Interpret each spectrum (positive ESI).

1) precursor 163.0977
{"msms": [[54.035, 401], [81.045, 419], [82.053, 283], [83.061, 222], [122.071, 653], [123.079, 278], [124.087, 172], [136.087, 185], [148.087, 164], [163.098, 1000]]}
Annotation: Ion formula C8H11N4+; adduct and structure open. Observed at 3.9 min.
Peak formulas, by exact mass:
54.035 = C3H4N+
81.045 = C4H5N2+ (loss of C4H6N2)
83.061 = C4H7N2+ (loss of C4H4N2)
122.071 = C6H8N3+ (loss of C2H3N)
123.079 = C6H9N3+•
124.087 = C6H10N3+ (loss of C2HN)
136.087 = C7H10N3+ (loss of HCN)
163.098 = precursor

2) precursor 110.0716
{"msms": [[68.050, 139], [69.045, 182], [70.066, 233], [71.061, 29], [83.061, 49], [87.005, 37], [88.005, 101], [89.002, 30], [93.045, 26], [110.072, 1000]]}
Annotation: Ion formula C5H8N3+; adduct and structure open. Observed at 4.1 min.
Peak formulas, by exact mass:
68.050 = C4H6N+ (loss of CH2N2)
69.045 = C3H5N2+ (loss of C2H3N)
70.066 = C4H8N+ (loss of CN2)
71.061 = C3H7N2+ (loss of C2HN)
83.061 = C4H7N2+ (loss of HCN)
93.045 = C5H5N2+ (loss of NH3)
110.072 = precursor

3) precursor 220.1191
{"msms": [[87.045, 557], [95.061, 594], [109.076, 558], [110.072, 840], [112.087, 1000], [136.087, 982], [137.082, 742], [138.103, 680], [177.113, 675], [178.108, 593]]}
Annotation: Ion formula C10H14N5O+; adduct and structure open. Another ion of the same compound would help confirm this. Observed at 3.8 min.
Peak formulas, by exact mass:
95.061 = C5H7N2+
109.076 = C6H9N2+
110.072 = C5H8N3+
112.087 = C5H10N3+
136.087 = C7H10N3+ (loss of C3H4N2O)
137.082 = C6H9N4+ (loss of C4H5NO)
138.103 = C7H12N3+ (loss of C3H2N2O)
178.108 = C8H12N5+ (loss of C2H2O)

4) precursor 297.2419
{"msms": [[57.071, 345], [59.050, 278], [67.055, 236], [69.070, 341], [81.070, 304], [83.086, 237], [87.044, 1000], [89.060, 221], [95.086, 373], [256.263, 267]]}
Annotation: Ion formula C18H33O3+; adduct and structure open. Observed at 3.9 min.
Peak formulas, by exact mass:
57.071 = C4H9+
59.050 = C3H7O+
67.055 = C5H7+
69.070 = C5H9+
81.070 = C6H9+
83.086 = C6H11+
87.044 = C4H7O2+
95.086 = C7H11+

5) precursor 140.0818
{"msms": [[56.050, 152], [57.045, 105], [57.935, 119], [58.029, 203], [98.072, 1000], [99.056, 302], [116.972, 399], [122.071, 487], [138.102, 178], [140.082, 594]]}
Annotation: Ion formula C6H10N3O+; adduct and structure open. Observed at 3.8 min.
Peak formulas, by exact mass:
56.050 = C3H6N+ (loss of C3H4N2O)
57.045 = C2H5N2+ (loss of C4H5NO)
58.029 = C2H4NO+ (loss of C4H6N2)
98.072 = C4H8N3+ (loss of C2H2O)
99.056 = C4H7N2O+ (loss of C2H3N)
122.071 = C6H8N3+ (loss of H2O)
140.082 = precursor

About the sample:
Sample origin: Mus musculus
MS platform: Q Exactive
Study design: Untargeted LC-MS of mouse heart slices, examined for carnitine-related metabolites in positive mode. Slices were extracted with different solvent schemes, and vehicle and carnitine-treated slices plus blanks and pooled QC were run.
This injection: run type: standard; method: C8 column, positive mode, Q Exactive
Project: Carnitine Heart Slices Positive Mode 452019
